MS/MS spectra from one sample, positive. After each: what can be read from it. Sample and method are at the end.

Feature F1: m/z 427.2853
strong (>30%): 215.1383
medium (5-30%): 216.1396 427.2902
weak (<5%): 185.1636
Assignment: Ion C21H39N4O5+, likely [M+H]+ of C21H38N4O5; structure open. Class: Polypeptides. Eluted at 2.9 min.
Peak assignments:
185.1636 C10H21N2O+
215.1383 C10H19N2O3+
427.2902 C21H39N4O5+ precursor
Chance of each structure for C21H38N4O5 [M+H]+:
0.20 CC(C)CC(NC(=O)C(N)C(C)C)C(=O)N1CCCC1C(=O)NC(C(=O)O)C(C)C
0.08 CCC(C)C(NC(=O)C(N)C(C)C)C(=O)N1CCCC1C(=O)NC(C(=O)O)C(C)C (in silico)
0.72 something else

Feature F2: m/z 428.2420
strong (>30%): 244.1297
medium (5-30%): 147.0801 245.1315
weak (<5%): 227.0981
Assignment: Ion C19H34N5O6+, likely [M+H]+ of C19H33N5O6; structure open. Class: Polypeptides. Eluted at 2.1 min.
Peak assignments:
147.0801 C10H11O+
227.0981 C5H15N4O6+
244.1297 C10H18N3O4+
Chance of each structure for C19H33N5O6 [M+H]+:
0.14 CCC(C)C(NC(=O)C(C)N)C(=O)N1CCCC1C(=O)NC(CCC(N)=O)C(=O)O (in silico)
0.09 CC(C)CC(NC(=O)C(C)N)C(=O)N1CCCC1C(=O)NC(CCC(N)=O)C(=O)O (in silico)
0.77 something else

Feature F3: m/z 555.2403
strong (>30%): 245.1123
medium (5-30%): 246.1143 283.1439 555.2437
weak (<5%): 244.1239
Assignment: Ion C28H35N4O8+, likely [M+H]+ of C28H34N4O8; structure open. Class: Polypeptides. Eluted at 2.6 min.
Peak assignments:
283.1439 C17H19N2O2+
555.2437 C28H35N4O8+ precursor
Chance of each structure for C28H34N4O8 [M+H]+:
0.20 NC(Cc1ccccc1)C(=O)NC(Cc1ccc(O)cc1)C(=O)N1CCCC1C(=O)NC(CCC(=O)O)C(=O)O (in silico)
0.03 NC(Cc1ccc(O)cc1)C(=O)NC(Cc1ccccc1)C(=O)N1CCCC1C(=O)NC(CCC(=O)O)C(=O)O (in silico)
0.77 something else

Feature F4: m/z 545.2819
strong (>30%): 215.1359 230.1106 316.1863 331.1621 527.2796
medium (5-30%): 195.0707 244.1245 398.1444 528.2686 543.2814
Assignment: No annotation. Eluted at 2.1 min.

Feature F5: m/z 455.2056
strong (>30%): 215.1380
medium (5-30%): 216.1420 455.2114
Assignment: The ion is C20H31N4O8+. Eluted at 2.4 min.
Peak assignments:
215.1380 C10H19N2O3+
455.2114 C20H31N4O8+ precursor
Chance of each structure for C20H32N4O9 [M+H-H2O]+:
0.21 CC(C)C(NC(=O)C1CCCN1C(=O)C(CCC(=O)O)NC(=O)C(N)CCC(=O)O)C(=O)O (in silico)
0.79 something else

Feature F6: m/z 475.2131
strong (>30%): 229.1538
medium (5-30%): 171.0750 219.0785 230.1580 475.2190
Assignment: The ion is C20H35N4O7S+. Eluted at 2.8 min.
Peak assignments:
229.1538 C11H21N2O3+
475.2190 C20H35N4O7S+ precursor

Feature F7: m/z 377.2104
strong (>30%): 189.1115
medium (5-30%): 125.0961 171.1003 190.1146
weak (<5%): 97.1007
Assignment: The ion is C18H33O8+. Class: Fatty Acyls. Eluted at 3.3 min.
Peak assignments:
97.1007 C7H13+
125.0961 C8H13O+
171.1003 C9H15O3+
189.1115 C9H17O4+

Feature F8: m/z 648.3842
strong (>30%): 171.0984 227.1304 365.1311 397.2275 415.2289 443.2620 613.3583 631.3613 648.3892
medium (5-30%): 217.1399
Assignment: Ion C39H47FN7O+; neutral C39H46FN7O, RDBE 20; structure open. Eluted at 6.1 min.
Peak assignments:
217.1399 C15H18F+
365.1311 C26H18FO+
397.2275 C27H29N2O+
443.2620 C28H32FN4+
631.3613 C39H44FN6O+ (NH3 lost)
648.3892 C39H47FN7O+ precursor

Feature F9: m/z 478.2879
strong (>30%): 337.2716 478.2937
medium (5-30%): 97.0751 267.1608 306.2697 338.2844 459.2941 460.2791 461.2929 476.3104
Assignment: LPE 18:2, C23H44NO7P, [M+H]+; lysophosphatidylethanolamine by its class-specific fragments. Double-bond position and branching are not determined. Eluted at 5.7 min.
Peak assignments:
267.1608 C15H23O4+
337.2716 C21H37O3+
338.2844 C17H41NO3P+
460.2791 C23H43NO6P+ (H2O lost)
478.2937 C23H45NO7P+ precursor

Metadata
Sample origin: Mus musculus
Acquired on: maXis
Preparation in this study: Mouse samples and SA113 culture extracts (EtOAc/CHCl3 or MeOH) analysed by LC-MS on a maXis qTOF instrument.
Study design: Mice with atopic dermatitis model samples grouped G1 to G4 were analysed by LC-MS, alongside cultures of Staphylococcus aureus SA113 extracted with different solvents. Blanks and a standard mix were run for quality control.
This injection: group: G1
Data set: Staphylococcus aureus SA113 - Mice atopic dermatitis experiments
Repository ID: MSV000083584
